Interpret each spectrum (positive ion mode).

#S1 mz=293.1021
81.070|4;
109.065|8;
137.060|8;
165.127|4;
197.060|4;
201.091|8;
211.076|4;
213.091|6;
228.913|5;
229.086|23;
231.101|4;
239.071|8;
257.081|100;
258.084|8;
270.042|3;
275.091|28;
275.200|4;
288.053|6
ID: Tentative: Altenuene (C15H16O6, [M+H]+), OC1CC2(C)OC(=O)c3c(O)cc(OC)cc3C2=CC1O, or a close isomer. Class: Organoheterocyclic compounds > Benzopyrans. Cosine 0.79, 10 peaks. Observed at 62 s.
Peaks: 201.091: C13H13O2+ (C2H4O4 lost); 211.076: C14H11O2+ (CH6O4 lost); 213.091: C14H13O2+ (CH4O4 lost); 229.086: C14H13O3+ (CH2O2 + H2O lost); 231.101: C14H15O3+ (CH2O3 lost); 239.071: C15H11O3+ (3 H2O lost); 257.081: C15H13O4+ (2 H2O lost); 275.091: C15H15O5+ (H2O lost)

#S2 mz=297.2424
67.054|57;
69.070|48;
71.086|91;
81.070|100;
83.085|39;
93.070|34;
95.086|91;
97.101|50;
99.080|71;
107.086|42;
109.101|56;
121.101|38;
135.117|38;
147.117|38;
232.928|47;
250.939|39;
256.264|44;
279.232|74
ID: Composition C18H33O3+; not identified further. Confidence 1.00. Observed at 62 s.
Peaks: 67.054: C5H7+; 69.070: C5H9+; 71.086: C5H11+; 81.070: C6H9+; 83.085: C6H11+; 93.070: C7H9+; 95.086: C7H11+; 97.101: C7H13+; 99.080: C6H11O+; 107.086: C8H11+; 109.101: C8H13+; 121.101: C9H13+; 135.117: C10H15+; 147.117: C11H15+; 279.232: C18H31O2+ (H2O lost)

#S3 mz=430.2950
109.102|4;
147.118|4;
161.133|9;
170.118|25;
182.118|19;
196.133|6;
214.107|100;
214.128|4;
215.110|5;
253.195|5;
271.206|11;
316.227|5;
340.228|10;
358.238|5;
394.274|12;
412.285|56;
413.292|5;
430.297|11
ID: Level 3: C26H39NO4 | [M+H]+ | CCC(C)c1c(O)c(C(=O)C2C3C(C)CC(C)CC3C=CC2C2(C)OC2C)c(O)n1C or isomer. Observed at 62 s.
Peaks: 109.102: C8H13+; 147.118: C11H15+; 161.133: C12H17+; 170.118: C9H16NO2+; 182.118: C10H16NO2+; 196.133: C11H18NO2+; 214.107: C10H16NO4+; 316.227: C20H30NO2+; 340.228: C22H30NO2+ (C4H10O2 lost); 358.238: C22H32NO3+ (C4H8O lost); 394.274: C26H36NO2+ (2 H2O lost); 412.285: C26H38NO3+ (H2O lost); 430.297: C26H40NO4+ (precursor)

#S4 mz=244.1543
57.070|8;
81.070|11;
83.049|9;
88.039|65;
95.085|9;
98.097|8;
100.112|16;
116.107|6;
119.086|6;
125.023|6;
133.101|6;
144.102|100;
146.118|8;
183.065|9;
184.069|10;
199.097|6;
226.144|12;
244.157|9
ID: Composition C12H22NO4+; not identified further. Likely class: Carboxylic acids and derivatives. Confidence 0.99. Observed at 62 s.
Peaks: 57.070: C4H9+; 81.070: C6H9+; 83.049: C5H7O+; 88.039: C3H6NO2+; 95.085: C7H11+; 98.097: C6H12N+; 100.112: C6H14N+; 116.107: C6H14NO+; 119.086: C9H11+; 125.023: C6H5O3+; 133.101: C10H13+; 144.102: C7H14NO2+; 146.118: C7H16NO2+ (C5H6O2 lost); 199.097: C10H15O4+ (C2H7N lost); 226.144: C12H20NO3+ (H2O lost); 244.157: C12H22NO4+ (precursor)

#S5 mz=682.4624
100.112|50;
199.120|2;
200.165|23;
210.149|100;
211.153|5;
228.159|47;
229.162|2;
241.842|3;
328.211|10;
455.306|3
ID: [M+H]+, C36H63N3O9, CC(CC)C1C(=O)OC(C(C)C)C(=O)N(C)C(C(C)CC)C(=O)OC(C(C)C)C(=O)N(C)C(C(C)CC)C(=O)OC(C(C)C)C(=O)N1C, Enniatin A [level 2] Regioisomers cannot be ruled out by MS2. Compound class: Organic acids and derivatives / Peptidomimetics. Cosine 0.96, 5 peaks. Observed at 63 s.
Peaks: 100.112: C6H14N+; 200.165: C11H22NO2+; 210.149: C12H20NO2+; 228.159: C12H22NO3+; 328.211: C17H30NO5+

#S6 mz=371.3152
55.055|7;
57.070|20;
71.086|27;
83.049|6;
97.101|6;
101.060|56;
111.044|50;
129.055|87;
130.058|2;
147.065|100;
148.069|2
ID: Di(2-ethylhexyl) adipate, C22H42O4, [M+H]+, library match (level 2). SMILES CCCCC(CC)COC(=O)CCCCC(=O)OCC(CC)CCCC. Class: Fatty Acyls. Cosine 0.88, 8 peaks. Observed at 64 s.
Peaks: 55.055: C4H7+; 57.070: C4H9+; 71.086: C5H11+; 83.049: C5H7O+; 101.060: C5H9O2+; 111.044: C6H7O2+; 129.055: C6H9O3+; 147.065: C6H11O4+

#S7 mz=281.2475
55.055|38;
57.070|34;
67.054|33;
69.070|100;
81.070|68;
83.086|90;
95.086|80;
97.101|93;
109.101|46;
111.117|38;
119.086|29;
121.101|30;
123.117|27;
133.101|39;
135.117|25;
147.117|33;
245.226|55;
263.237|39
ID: Composition C18H33O2+; not identified further. Likely class: Fatty Acyls. Confidence 1.00. Observed at 68 s.
Peaks: 55.055: C4H7+; 57.070: C4H9+; 67.054: C5H7+; 69.070: C5H9+; 81.070: C6H9+; 83.086: C6H11+; 95.086: C7H11+; 97.101: C7H13+; 109.101: C8H13+; 111.117: C8H15+; 119.086: C9H11+; 121.101: C9H13+; 123.117: C9H15+; 133.101: C10H13+; 135.117: C10H15+; 147.117: C11H15+; 245.226: C18H29+ (2 H2O lost); 263.237: C18H31O+ (H2O lost)

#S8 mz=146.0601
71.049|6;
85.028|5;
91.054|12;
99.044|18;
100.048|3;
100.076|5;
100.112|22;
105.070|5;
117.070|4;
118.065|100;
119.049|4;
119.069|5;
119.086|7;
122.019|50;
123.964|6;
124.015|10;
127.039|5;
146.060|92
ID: Composition C9H8NO+; not identified further. Likely class: Indoles and derivatives. Confidence 1.00. Observed at 71 s.
Peaks: 91.054: C7H7+ (C2HNO lost); 118.065: C8H8N+ (CO lost); 119.049: C8H7O+ (HCN lost); 146.060: C9H8NO+ (precursor)

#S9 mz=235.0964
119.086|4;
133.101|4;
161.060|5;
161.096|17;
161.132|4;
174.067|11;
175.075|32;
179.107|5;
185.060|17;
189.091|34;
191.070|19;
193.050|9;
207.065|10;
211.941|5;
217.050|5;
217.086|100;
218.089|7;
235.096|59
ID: Likely formula C13H14O4 ([M+H]+, ion C13H15O4+). Confidence 0.83. Observed at 71 s.
Peaks: 119.086: C9H11+; 133.101: C10H13+; 161.060: C10H9O2+ (C3H6O2 lost); 161.096: C11H13O+ (C2H2O3 lost); 174.067: C11H10O2+•; 175.075: C11H11O2+ (C2H4O2 lost); 179.107: C11H15O2+ (C2O2 lost); 185.060: C12H9O2+ (CH6O2 lost); 189.091: C12H13O2+ (CH2O2 lost); 191.070: C11H11O3+ (C2H4O lost); 193.050: C10H9O4+ (C3H6 lost); 207.065: C11H11O4+ (C2H4 lost); 217.086: C13H13O3+ (H2O lost); 235.096: C13H15O4+ (precursor)

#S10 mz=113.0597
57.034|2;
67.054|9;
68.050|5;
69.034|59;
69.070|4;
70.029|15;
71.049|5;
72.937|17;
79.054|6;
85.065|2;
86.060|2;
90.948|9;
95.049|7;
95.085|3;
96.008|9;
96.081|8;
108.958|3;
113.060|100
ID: Composition C6H9O2+; not identified further. Possibly formed in the source. Confidence 1.00. Observed at 72 s.
Peaks: 67.054: C5H7+ (CH2O2 lost); 69.034: C4H5O+ (C2H4O lost); 69.070: C5H9+ (CO2 lost); 71.049: C4H7O+ (C2H2O lost); 85.065: C5H9O+ (CO lost); 95.049: C6H7O+ (H2O lost); 113.060: C6H9O2+ (precursor)

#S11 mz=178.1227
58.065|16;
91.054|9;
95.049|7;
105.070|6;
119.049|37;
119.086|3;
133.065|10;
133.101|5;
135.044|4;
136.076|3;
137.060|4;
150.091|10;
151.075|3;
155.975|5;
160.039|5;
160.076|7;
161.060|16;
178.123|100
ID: Composition C11H16NO+; not identified further. Confidence 0.96. Observed at 72 s.
Peaks: 58.065: C3H8N+; 91.054: C7H7+ (C4H9NO lost); 95.049: C6H7O+ (C5H9N lost); 105.070: C8H9+ (C3H7NO lost); 119.049: C8H7O+ (C3H9N lost); 119.086: C9H11+ (C2H5NO lost); 133.065: C9H9O+ (C2H7N lost); 133.101: C10H13+ (CH3NO lost); 136.076: C8H10NO+ (C3H6 lost); 150.091: C9H12NO+ (C2H4 lost); 178.123: C11H16NO+ (precursor)
Structure candidates for C11H16NO [M]+, most likely first: 0.25 (2-formylphenyl)methyl-trimethylazanium, C[N+](C)(C)Cc1ccccc1C=O; 0.04 trimethyl(phenacyl)azanium, C[N+](C)(C)CC(=O)c1ccccc1; 0.03 (3-formylphenyl)methyl-trimethylazanium, C[N+](C)(C)Cc1cccc(C=O)c1; 0.68 other

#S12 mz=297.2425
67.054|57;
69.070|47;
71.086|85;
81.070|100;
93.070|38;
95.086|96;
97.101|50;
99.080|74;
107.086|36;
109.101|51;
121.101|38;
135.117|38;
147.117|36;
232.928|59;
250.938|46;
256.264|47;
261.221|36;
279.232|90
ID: Composition C18H33O3+; not identified further. Confidence 1.00. Observed at 72 s.
Peaks: 67.054: C5H7+; 69.070: C5H9+; 71.086: C5H11+; 81.070: C6H9+; 93.070: C7H9+; 95.086: C7H11+; 97.101: C7H13+; 99.080: C6H11O+; 107.086: C8H11+; 109.101: C8H13+; 121.101: C9H13+; 135.117: C10H15+; 147.117: C11H15+; 261.221: C18H29O+ (2 H2O lost); 279.232: C18H31O2+ (H2O lost)

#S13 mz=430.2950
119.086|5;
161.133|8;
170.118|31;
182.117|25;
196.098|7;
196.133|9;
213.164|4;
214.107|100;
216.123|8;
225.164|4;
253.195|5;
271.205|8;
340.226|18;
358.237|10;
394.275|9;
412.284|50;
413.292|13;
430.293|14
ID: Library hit: CCC(C)c1c(O)c(C(=O)C2C3C(C)CC(C)CC3C=CC2C2(C)OC2C)c(O)n1C; C26H39NO4; [M+H]+. Observed at 73 s.
Peaks: 119.086: C9H11+; 161.133: C12H17+; 170.118: C9H16NO2+; 182.117: C10H16NO2+; 196.133: C11H18NO2+; 213.164: C16H21+; 214.107: C10H16NO4+; 225.164: C17H21+; 340.226: C22H30NO2+ (C4H10O2 lost); 358.237: C22H32NO3+ (C4H8O lost); 394.275: C26H36NO2+ (2 H2O lost); 412.284: C26H38NO3+ (H2O lost); 430.293: C26H40NO4+ (precursor)

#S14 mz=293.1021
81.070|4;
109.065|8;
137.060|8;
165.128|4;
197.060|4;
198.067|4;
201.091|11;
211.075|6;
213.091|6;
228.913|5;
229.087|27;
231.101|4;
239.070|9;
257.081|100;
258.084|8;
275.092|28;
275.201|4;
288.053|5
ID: C15H16O6, [M+H]+: Altenuene or an isomer (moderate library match). COc1cc(O)c2c(c1)C1=CC(O)C(O)CC1(C)OC2=O. Class: Organoheterocyclic compounds / Benzopyrans. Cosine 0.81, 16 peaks. Observed at 73 s.
Peaks: 197.060: C13H9O2+ (C2H8O4 lost); 201.091: C13H13O2+ (C2H4O4 lost); 211.075: C14H11O2+ (CH6O4 lost); 213.091: C14H13O2+ (CH4O4 lost); 229.087: C14H13O3+ (CH2O2 + H2O lost); 231.101: C14H15O3+ (CH2O3 lost); 239.070: C15H11O3+ (3 H2O lost); 257.081: C15H13O4+ (2 H2O lost); 275.092: C15H15O5+ (H2O lost)

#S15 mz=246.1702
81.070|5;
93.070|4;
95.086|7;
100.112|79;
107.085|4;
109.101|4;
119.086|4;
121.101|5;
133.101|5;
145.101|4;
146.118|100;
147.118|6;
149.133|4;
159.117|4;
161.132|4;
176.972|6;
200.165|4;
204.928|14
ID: Composition C12H24NO4+; not identified further. Likely class: Carboxylic acids and derivatives. Confidence 1.00. Observed at 73 s.
Peaks: 81.070: C6H9+; 93.070: C7H9+; 95.086: C7H11+; 100.112: C6H14N+; 107.085: C8H11+; 109.101: C8H13+; 121.101: C9H13+; 133.101: C10H13+; 145.101: C11H13+; 146.118: C7H16NO2+; 149.133: C11H17+ (CH7NO4 lost); 200.165: C11H22NO2+ (CH2O2 lost)

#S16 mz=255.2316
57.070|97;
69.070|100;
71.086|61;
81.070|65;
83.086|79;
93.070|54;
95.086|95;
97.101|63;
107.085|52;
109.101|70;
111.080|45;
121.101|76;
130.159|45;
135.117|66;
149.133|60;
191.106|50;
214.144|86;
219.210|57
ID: Composition C16H31O2+; not identified further. Confidence 1.00. Observed at 74 s.
Peaks: 57.070: C4H9+; 69.070: C5H9+; 71.086: C5H11+; 81.070: C6H9+; 83.086: C6H11+; 93.070: C7H9+; 95.086: C7H11+; 97.101: C7H13+; 107.085: C8H11+; 109.101: C8H13+; 111.080: C7H11O+; 121.101: C9H13+; 135.117: C10H15+; 219.210: C16H27+ (2 H2O lost)

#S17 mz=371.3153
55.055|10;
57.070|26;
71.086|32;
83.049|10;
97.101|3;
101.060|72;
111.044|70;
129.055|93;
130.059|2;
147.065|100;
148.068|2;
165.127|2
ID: [M+H]+, C22H42O4, CCCCC(CC)COC(=O)CCCCC(=O)OCC(CC)CCCC, Di(2-ethylhexyl) adipate [level 2]. Belongs to Lipids and lipid-like molecules / Fatty Acyls. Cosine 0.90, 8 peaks. Observed at 75 s.
Peaks: 55.055: C4H7+; 57.070: C4H9+; 71.086: C5H11+; 83.049: C5H7O+; 101.060: C5H9O2+; 111.044: C6H7O2+; 129.055: C6H9O3+; 147.065: C6H11O4+

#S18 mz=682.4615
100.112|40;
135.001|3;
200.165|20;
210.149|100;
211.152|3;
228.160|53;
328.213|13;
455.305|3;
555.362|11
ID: C36H63N3O9, seen as [M+H]+. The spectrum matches Enniatin A, O=C1C(C(C)C)OC(=O)C(C(C)CC)N(C)C(=O)C(C(C)C)OC(=O)C(C(C)CC)N(C)C(=O)C(C(C)C)OC(=O)C(C(C)CC)N1C (MSI level 2). No standard was run, so an isomer is possible. Belongs to Organic acids and derivatives / Peptidomimetics. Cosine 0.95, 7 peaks. Observed at 76 s.
Peaks: 100.112: C6H14N+; 200.165: C11H22NO2+; 210.149: C12H20NO2+; 228.160: C12H22NO3+; 328.213: C17H30NO5+; 555.362: C29H51N2O8+

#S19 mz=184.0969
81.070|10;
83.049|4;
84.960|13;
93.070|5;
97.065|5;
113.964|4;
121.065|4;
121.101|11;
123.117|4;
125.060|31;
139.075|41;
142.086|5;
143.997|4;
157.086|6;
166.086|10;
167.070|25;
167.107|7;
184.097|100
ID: Likely formula C9H13NO3 ([M+H]+, ion C9H14NO3+). Confidence 0.92. Observed at 77 s.
Peaks: 81.070: C6H9+; 83.049: C5H7O+; 93.070: C7H9+ (C2H5NO3 lost); 97.065: C6H9O+ (C3H5NO2 lost); 121.065: C8H9O+ (CH5NO2 lost); 125.060: C7H9O2+ (C2H5NO lost); 139.075: C8H11O2+ (CH3NO lost); 142.086: C7H12NO2+ (C2H2O lost); 157.086: C8H13O3+ (HCN lost); 166.086: C9H12NO2+ (H2O lost); 167.070: C9H11O3+ (NH3 lost); 184.097: C9H14NO3+ (precursor)
Structure candidates for C9H13NO3 [M+H]+, most likely first: 0.20 3-Aipta, CC(=O)C1=C(O)C(C(C)C)NC1=O; 0.80 other

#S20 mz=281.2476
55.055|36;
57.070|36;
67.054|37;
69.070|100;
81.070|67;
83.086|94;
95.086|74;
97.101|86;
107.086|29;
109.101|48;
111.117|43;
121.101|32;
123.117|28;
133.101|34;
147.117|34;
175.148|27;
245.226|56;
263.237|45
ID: Composition C18H33O2+; not identified further. Likely class: Fatty Acyls. Confidence 1.00. Observed at 79 s.
Peaks: 55.055: C4H7+; 57.070: C4H9+; 67.054: C5H7+; 69.070: C5H9+; 81.070: C6H9+; 83.086: C6H11+; 95.086: C7H11+; 97.101: C7H13+; 107.086: C8H11+; 109.101: C8H13+; 111.117: C8H15+; 121.101: C9H13+; 123.117: C9H15+; 133.101: C10H13+; 147.117: C11H15+; 245.226: C18H29+ (2 H2O lost); 263.237: C18H31O+ (H2O lost)

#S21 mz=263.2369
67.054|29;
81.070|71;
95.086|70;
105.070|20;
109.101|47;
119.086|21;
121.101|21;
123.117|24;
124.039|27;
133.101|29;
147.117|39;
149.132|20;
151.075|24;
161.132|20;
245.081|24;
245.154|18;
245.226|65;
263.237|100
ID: Composition C18H31O+; not identified further. Likely class: Fatty Acyls. Confidence 1.00. Observed at 80 s.
Peaks: 67.054: C5H7+; 81.070: C6H9+; 95.086: C7H11+; 105.070: C8H9+; 109.101: C8H13+; 119.086: C9H11+; 121.101: C9H13+; 123.117: C9H15+; 133.101: C10H13+; 147.117: C11H15+; 149.132: C11H17+; 161.132: C12H17+; 245.226: C18H29+ (H2O lost); 263.237: C18H31O+ (precursor)

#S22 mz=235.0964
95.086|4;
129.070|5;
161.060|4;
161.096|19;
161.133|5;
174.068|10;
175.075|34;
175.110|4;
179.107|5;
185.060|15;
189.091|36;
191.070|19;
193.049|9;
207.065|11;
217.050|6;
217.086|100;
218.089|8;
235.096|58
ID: Likely formula C13H14O4 ([M+H]+, ion C13H15O4+). Confidence 0.83. Observed at 82 s.
Peaks: 95.086: C7H11+; 129.070: C10H9+; 161.060: C10H9O2+ (C3H6O2 lost); 161.096: C11H13O+ (C2H2O3 lost); 174.068: C11H10O2+•; 175.075: C11H11O2+ (C2H4O2 lost); 179.107: C11H15O2+ (C2O2 lost); 185.060: C12H9O2+ (CH6O2 lost); 189.091: C12H13O2+ (CH2O2 lost); 191.070: C11H11O3+ (C2H4O lost); 193.049: C10H9O4+ (C3H6 lost); 207.065: C11H11O4+ (C2H4 lost); 217.086: C13H13O3+ (H2O lost); 235.096: C13H15O4+ (precursor)

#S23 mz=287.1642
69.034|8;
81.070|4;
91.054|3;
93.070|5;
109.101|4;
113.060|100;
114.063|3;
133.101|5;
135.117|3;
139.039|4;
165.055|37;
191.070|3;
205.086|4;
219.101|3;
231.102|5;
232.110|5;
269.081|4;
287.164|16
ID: Composition C18H23O3+; not identified further. Confidence 0.99. Observed at 82 s.
Peaks: 69.034: C4H5O+; 81.070: C6H9+; 93.070: C7H9+; 113.060: C6H9O2+; 133.101: C10H13+; 165.055: C9H9O3+; 231.102: C14H15O3+ (C4H8 lost); 287.164: C18H23O3+ (precursor)
Structure candidates, most likely first: 0.07 COc1cc(C2C(C)C=CC3CC=CCC32)oc(=O)c1C as [M+H]+ (in silico); 0.05 prosolanapyrone II, CC=CC=CCCCCC=Cc1cc(OC)c(CO)c(=O)o1 as [M+H-H2O]+; 0.88 other

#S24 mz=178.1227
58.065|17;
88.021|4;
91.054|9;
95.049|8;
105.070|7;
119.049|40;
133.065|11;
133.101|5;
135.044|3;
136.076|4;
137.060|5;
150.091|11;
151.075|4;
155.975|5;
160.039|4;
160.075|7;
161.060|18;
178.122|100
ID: Composition C11H16NO+; not identified further. Confidence 0.96. Observed at 83 s.
Peaks: 58.065: C3H8N+; 91.054: C7H7+ (C4H9NO lost); 95.049: C6H7O+ (C5H9N lost); 105.070: C8H9+ (C3H7NO lost); 119.049: C8H7O+ (C3H9N lost); 133.065: C9H9O+ (C2H7N lost); 133.101: C10H13+ (CH3NO lost); 136.076: C8H10NO+ (C3H6 lost); 150.091: C9H12NO+ (C2H4 lost); 178.122: C11H16NO+ (precursor)
Structure candidates for C11H16NO [M]+, most likely first: 0.25 (2-formylphenyl)methyl-trimethylazanium, C[N+](C)(C)Cc1ccccc1C=O; 0.04 trimethyl(phenacyl)azanium, C[N+](C)(C)CC(=O)c1ccccc1; 0.03 (3-formylphenyl)methyl-trimethylazanium, C[N+](C)(C)Cc1cccc(C=O)c1; 0.68 other

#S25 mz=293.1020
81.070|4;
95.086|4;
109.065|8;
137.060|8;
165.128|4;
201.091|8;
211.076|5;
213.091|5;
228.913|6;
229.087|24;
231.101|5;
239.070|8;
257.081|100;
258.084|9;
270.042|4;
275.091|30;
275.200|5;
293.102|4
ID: Level 3: C15H16O6 | [M+H]+ | Altenuene or isomer | COc1cc(O)c2c(c1)C1=CC(O)C(O)CC1(C)OC2=O. Class: Benzopyrans. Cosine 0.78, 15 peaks. Observed at 83 s.
Peaks: 201.091: C13H13O2+ (C2H4O4 lost); 211.076: C14H11O2+ (CH6O4 lost); 213.091: C14H13O2+ (CH4O4 lost); 229.087: C14H13O3+ (CH2O2 + H2O lost); 231.101: C14H15O3+ (CH2O3 lost); 239.070: C15H11O3+ (3 H2O lost); 257.081: C15H13O4+ (2 H2O lost); 275.091: C15H15O5+ (H2O lost); 293.102: C15H17O6+ (precursor)

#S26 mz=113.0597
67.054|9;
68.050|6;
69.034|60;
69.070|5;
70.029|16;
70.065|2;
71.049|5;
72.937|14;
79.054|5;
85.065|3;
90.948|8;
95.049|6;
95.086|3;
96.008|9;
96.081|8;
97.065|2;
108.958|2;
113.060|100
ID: Composition C6H9O2+; not identified further. Possibly formed in the source. Confidence 1.00. Observed at 83 s.
Peaks: 67.054: C5H7+ (CH2O2 lost); 69.034: C4H5O+ (C2H4O lost); 69.070: C5H9+ (CO2 lost); 71.049: C4H7O+ (C2H2O lost); 85.065: C5H9O+ (CO lost); 95.049: C6H7O+ (H2O lost); 113.060: C6H9O2+ (precursor)

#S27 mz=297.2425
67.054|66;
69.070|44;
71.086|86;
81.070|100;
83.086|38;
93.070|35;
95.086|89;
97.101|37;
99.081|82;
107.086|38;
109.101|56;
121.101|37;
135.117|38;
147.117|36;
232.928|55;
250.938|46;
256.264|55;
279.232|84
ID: Composition C18H33O3+; not identified further. Confidence 1.00. Observed at 84 s.
Peaks: 67.054: C5H7+; 69.070: C5H9+; 71.086: C5H11+; 81.070: C6H9+; 83.086: C6H11+; 93.070: C7H9+; 95.086: C7H11+; 97.101: C7H13+; 99.081: C6H11O+; 107.086: C8H11+; 109.101: C8H13+; 121.101: C9H13+; 135.117: C10H15+; 147.117: C11H15+; 279.232: C18H31O2+ (H2O lost)

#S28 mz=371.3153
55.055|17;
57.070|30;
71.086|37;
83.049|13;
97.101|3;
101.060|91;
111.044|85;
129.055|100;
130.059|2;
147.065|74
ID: C22H42O4, seen as [M+H]+. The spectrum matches Di(2-ethylhexyl) adipate, C(CC)CC(CC)COC(=O)CCCCC(=O)OCC(CC)CCCC (MSI level 2). Compound class: Lipids and lipid-like molecules / Fatty Acyls. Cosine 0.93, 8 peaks. Observed at 85 s.
Peaks: 55.055: C4H7+; 57.070: C4H9+; 71.086: C5H11+; 83.049: C5H7O+; 101.060: C5H9O2+; 111.044: C6H7O2+; 129.055: C6H9O3+; 147.065: C6H11O4+

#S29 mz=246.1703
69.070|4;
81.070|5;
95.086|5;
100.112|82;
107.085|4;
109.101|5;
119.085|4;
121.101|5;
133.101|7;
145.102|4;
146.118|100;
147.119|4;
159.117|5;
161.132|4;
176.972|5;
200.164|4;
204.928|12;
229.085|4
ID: Composition C12H24NO4+; not identified further. Likely class: Carboxylic acids and derivatives. Confidence 1.00. Observed at 87 s.
Peaks: 81.070: C6H9+; 95.086: C7H11+; 100.112: C6H14N+; 107.085: C8H11+; 109.101: C8H13+; 121.101: C9H13+; 133.101: C10H13+; 146.118: C7H16NO2+

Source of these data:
Acquired on: Q Exactive
Sample: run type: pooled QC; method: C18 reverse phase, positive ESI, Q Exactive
Study: Chemical and Genetic Fungal Diversity
